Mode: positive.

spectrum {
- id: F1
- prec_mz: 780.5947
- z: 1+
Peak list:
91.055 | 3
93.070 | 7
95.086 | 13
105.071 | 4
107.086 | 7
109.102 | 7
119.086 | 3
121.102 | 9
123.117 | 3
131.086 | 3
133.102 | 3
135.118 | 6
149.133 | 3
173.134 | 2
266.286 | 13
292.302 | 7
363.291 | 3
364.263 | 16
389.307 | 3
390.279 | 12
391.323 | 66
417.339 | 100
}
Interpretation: Peaks explained: 417.339 C27H45O3+, 391.323 C25H43O3+, 364.263 C18H39NO4P+, 266.286 C18H36N+. The ion is C45H83NO7P+. It comes off at 22.7 min.

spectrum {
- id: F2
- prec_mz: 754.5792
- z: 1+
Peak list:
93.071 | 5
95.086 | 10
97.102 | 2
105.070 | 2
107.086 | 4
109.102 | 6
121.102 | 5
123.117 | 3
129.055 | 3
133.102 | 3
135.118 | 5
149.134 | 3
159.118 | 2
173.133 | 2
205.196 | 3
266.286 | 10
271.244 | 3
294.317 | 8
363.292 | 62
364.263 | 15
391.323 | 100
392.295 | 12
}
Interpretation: Main product ions: 392.295 C20H43NO4P+, 391.323 C25H43O3+, 364.263 C18H39NO4P+, 363.292 C23H39O3+, 266.286 C18H36N+, 95.086 C7H11+. The ion is C43H81NO7P+. Likely class: Glycerophospholipids. It comes off at 22.7 min.

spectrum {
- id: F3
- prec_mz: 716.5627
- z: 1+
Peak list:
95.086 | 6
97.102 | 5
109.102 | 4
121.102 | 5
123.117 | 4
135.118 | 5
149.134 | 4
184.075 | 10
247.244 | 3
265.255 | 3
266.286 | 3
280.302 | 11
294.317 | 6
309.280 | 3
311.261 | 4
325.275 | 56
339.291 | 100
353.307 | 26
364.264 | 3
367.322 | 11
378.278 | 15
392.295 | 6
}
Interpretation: Assigned ions: 339.291 C21H39O3+, 325.275 C20H37O3+. Likely formula C40H78NO7P ([M+H]+, ion C40H79NO7P+). Likely class: Glycerophospholipids. It comes off at 22.8 min.

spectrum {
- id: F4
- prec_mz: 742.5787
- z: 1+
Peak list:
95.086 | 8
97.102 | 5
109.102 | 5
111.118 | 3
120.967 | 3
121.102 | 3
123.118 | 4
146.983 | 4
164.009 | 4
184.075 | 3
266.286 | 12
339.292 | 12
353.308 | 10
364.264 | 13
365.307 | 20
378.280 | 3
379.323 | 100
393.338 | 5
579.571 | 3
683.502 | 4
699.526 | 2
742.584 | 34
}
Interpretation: Fragment formulas: 379.323 C24H43O3+, 365.307 C23H41O3+, 364.264 C18H39NO4P+, 353.308 C22H41O3+, 339.292 C21H39O3+, 266.286 C18H36N+. Likely formula C42H80NO7P ([M+H]+, ion C42H81NO7P+). Likely class: Glycerophospholipids. It comes off at 22.8 min.

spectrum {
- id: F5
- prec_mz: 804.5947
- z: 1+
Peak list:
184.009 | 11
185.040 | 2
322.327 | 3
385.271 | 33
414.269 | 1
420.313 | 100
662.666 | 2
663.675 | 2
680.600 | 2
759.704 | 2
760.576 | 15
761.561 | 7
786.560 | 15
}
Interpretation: The ion is C47H83NO7P+. Likely class: Glycerophospholipids. It comes off at 23.0 min.

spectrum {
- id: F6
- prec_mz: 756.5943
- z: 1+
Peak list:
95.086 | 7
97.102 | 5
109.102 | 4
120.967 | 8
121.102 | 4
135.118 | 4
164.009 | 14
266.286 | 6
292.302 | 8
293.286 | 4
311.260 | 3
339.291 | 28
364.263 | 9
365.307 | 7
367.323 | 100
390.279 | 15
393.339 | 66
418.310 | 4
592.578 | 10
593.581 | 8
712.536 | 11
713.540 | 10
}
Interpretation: Assigned ions: 393.339 C25H45O3+, 390.279 C20H41NO4P+, 367.323 C23H43O3+, 339.291 C21H39O3+. The ion is C43H83NO7P+. It comes off at 23.3 min.

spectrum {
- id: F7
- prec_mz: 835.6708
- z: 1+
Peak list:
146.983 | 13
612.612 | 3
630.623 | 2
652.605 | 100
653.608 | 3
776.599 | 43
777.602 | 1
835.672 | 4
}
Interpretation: Fragment formulas: 776.599 C44H84NNaO6P+, 146.983 C2H5NaO4P+. Lipid SM 42:2;O2 (C47H93N2O6P, [M+Na]+); chains and positions are not fixed. It comes off at 23.4 min.

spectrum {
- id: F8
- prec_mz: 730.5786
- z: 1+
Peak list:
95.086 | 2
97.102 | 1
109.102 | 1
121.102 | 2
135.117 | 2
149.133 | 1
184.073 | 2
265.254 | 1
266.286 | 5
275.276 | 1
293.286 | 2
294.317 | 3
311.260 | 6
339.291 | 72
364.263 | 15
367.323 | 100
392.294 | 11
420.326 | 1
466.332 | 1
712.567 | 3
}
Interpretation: Assigned ions: 367.323 C23H43O3+, 364.263 C18H39NO4P+, 339.291 C21H39O3+. The ion is C41H81NO7P+. Likely class: Glycerophospholipids. It comes off at 23.4 min.

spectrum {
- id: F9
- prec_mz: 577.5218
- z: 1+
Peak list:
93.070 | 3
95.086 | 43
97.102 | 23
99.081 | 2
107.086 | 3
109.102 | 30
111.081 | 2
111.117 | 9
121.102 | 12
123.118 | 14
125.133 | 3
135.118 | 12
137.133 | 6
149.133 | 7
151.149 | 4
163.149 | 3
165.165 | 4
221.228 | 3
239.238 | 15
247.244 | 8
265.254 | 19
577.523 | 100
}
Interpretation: Assigned ions: 109.102 C8H13+, 95.086 C7H11+. The ion is C37H69O4+. Likely class: Glycerolipids. It comes off at 23.4 min.

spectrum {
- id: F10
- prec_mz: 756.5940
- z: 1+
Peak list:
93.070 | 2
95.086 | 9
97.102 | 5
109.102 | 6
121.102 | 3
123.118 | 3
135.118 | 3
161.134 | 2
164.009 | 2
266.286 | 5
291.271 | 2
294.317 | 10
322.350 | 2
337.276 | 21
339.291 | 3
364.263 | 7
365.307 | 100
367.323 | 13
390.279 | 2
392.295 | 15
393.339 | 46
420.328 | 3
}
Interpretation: Main product ions: 393.339 C25H45O3+, 392.295 C20H43NO4P+, 367.323 C23H43O3+, 365.307 C23H41O3+, 337.276 C21H37O3+, 294.317 C20H40N+. The ion is C43H83NO7P+. Likely class: Glycerophospholipids. It comes off at 23.5 min.

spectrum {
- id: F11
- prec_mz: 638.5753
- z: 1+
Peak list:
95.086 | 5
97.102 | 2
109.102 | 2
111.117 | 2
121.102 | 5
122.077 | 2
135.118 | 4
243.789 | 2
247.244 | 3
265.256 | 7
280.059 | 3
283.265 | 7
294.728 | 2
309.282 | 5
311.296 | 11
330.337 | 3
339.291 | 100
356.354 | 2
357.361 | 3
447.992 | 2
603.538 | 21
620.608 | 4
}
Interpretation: Peaks explained: 603.538 C39H71O4+, 339.291 C21H39O3+, 311.296 C20H39O2+, 283.265 C18H35O2+, 121.102 C9H13+, 95.086 C7H11+. [M+NH4]+ of DG 18:1_18:1, C39H72O5 (rule-based lipid annotation). It comes off at 23.5 min.

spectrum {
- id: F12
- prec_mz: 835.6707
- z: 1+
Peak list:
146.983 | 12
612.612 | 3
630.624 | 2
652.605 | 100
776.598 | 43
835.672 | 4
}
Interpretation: Peaks explained: 776.598 C44H84NNaO6P+, 146.983 C2H5NaO4P+. Lipid SM 42:2;O2 (C47H93N2O6P, [M+Na]+); chains and positions are not fixed. It comes off at 23.5 min.

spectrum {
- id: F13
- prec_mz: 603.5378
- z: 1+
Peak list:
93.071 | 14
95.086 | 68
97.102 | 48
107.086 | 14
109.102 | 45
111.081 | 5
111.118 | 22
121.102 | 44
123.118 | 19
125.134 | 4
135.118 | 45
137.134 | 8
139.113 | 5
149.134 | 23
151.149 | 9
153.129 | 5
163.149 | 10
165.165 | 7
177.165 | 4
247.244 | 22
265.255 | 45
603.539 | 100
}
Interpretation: Assigned ions: 97.102 C7H13+, 95.086 C7H11+. The ion is C39H71O4+. Likely class: Glycerolipids. It comes off at 23.5 min.

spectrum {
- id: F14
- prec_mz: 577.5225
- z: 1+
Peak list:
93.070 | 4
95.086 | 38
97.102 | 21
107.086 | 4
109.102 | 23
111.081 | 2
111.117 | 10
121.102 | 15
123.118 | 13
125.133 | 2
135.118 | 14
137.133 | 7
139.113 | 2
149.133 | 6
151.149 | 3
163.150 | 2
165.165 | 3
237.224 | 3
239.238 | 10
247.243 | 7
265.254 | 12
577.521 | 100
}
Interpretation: Main product ions: 109.102 C8H13+, 95.086 C7H11+. The ion is C37H69O4+. It comes off at 23.6 min.

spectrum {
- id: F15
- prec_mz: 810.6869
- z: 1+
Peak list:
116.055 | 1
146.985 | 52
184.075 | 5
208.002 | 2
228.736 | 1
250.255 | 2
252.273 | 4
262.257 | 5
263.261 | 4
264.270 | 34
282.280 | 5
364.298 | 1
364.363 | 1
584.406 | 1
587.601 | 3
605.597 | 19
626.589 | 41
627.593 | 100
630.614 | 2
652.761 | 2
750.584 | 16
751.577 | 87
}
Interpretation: Fragments: 282.280 C18H36NO+, 264.270 C18H34N+. hexosylceramide; HexCer 18:1;O2/24:1; C48H91NO8; [M+H]+. It comes off at 23.6 min.

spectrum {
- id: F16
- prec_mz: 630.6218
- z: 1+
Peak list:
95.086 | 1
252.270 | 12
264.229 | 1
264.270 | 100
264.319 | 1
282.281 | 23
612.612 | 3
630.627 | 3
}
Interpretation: Fragment formulas: 282.281 C18H36NO+, 264.270 C18H34N+, 252.270 C17H34N+. [M+H-H2O]+ of Cer 18:1;O2/24:1, C42H81NO3 (rule-based lipid annotation). It comes off at 23.7 min.

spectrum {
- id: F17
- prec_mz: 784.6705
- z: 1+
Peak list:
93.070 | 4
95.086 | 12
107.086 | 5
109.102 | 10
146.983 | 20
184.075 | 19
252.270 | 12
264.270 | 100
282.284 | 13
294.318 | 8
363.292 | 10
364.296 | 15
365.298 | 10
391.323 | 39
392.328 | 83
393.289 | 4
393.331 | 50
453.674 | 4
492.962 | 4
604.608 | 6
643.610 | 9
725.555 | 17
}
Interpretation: Assigned ions: 391.323 C25H43O3+, 264.270 C18H34N+, 252.270 C17H34N+, 95.086 C7H11+. [M+H]+ of HexCer 18:1;O2/22:0, C46H89NO8 (rule-based lipid annotation). Double-bond positions are not determined. It comes off at 23.7 min.

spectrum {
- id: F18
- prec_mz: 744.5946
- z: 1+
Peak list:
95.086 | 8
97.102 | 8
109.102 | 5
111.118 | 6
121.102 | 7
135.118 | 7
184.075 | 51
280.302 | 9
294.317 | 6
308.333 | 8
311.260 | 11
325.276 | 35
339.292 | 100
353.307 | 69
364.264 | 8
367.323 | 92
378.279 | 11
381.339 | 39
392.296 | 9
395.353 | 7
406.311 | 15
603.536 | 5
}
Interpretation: Fragment formulas: 381.339 C24H45O3+, 367.323 C23H43O3+, 353.307 C22H41O3+, 339.292 C21H39O3+, 325.276 C20H37O3+, 184.075 C5H15NO4P+. [M+H]+ of PC O-34:2, C42H82NO7P (rule-based lipid annotation). It comes off at 23.8 min.

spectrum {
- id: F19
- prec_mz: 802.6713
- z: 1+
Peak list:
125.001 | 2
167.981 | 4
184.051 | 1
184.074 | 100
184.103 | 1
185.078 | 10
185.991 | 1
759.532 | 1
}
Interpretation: ether phosphatidylcholine; PC O-38:1; C46H92NO7P; [M+H]+. Only the total of carbons and double bonds is known. It comes off at 24.1 min.

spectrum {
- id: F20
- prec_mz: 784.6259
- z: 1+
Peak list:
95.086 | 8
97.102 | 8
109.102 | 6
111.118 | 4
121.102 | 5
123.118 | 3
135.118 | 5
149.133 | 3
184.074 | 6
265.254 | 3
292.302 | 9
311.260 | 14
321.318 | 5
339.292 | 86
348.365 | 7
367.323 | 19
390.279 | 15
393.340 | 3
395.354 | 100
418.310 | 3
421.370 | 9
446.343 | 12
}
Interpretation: Assigned ions: 395.354 C25H47O3+, 390.279 C20H41NO4P+, 367.323 C23H43O3+, 339.292 C21H39O3+. Lipid PE O-40:3 (C45H86NO7P, [M+H]+); chains and positions are not fixed. It comes off at 24.1 min.

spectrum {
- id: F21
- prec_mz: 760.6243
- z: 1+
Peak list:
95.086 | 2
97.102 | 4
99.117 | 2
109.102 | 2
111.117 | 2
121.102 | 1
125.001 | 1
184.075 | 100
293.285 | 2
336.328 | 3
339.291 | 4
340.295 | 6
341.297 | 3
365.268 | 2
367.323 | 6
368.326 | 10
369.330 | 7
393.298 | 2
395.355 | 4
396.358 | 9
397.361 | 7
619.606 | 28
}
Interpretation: Fragment formulas: 619.606 C41H79O3+, 184.075 C5H15NO4P+. The ion is C43H87NO7P+. Likely class: Glycerophospholipids. It comes off at 24.3 min.

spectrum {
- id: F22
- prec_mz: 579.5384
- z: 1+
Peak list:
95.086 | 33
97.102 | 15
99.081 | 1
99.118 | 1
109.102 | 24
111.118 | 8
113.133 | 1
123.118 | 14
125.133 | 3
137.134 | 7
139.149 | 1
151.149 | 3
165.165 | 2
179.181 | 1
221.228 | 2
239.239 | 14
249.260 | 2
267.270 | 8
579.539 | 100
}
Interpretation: Main product ions: 267.270 C18H35O+, 239.239 C16H31O+, 123.118 C9H15+, 109.102 C8H13+, 97.102 C7H13+, 95.086 C7H11+. The ion is C37H71O4+. Likely class: Glycerolipids. It comes off at 24.4 min.

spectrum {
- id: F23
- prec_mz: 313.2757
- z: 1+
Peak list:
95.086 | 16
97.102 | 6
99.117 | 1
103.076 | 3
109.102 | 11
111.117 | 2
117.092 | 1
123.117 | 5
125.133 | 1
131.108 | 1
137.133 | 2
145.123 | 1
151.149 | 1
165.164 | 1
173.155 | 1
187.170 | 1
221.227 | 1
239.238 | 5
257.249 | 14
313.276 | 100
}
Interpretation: Peaks explained: 257.249 C16H33O2+, 95.086 C7H11+. The ion is C19H37O3+. Likely class: Glycerolipids. It comes off at 24.4 min.

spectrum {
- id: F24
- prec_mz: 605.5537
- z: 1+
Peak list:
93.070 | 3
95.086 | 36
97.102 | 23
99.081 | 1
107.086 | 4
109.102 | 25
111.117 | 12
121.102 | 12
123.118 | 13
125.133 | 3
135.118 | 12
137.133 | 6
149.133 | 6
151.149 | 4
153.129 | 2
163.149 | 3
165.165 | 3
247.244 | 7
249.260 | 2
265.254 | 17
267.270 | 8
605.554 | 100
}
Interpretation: Assigned ions: 109.102 C8H13+, 95.086 C7H11+. Likely formula C39H74O5 ([M+H-H2O]+, ion C39H73O4+). Likely class: Glycerolipids. It comes off at 24.5 min.

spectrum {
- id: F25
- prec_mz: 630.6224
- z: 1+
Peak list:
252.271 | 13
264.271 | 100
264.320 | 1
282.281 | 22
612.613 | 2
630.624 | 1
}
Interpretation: Fragments: 282.281 C18H36NO+, 264.271 C18H34N+, 252.271 C17H34N+. Level 3: Cer 18:1;O2/24:1 | C42H81NO3 | [M+H-H2O]+. Double-bond positions are not determined. It comes off at 24.6 min.

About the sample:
Source: Homo sapiens
MS platform: LTQ Orbitrap Velos
Preparation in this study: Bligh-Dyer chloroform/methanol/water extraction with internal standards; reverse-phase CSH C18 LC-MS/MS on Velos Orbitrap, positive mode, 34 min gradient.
Material: cells
Strain: HEK293T
Treatment: viral protein NSP5 plasmid
Time: 48 h
Dataset: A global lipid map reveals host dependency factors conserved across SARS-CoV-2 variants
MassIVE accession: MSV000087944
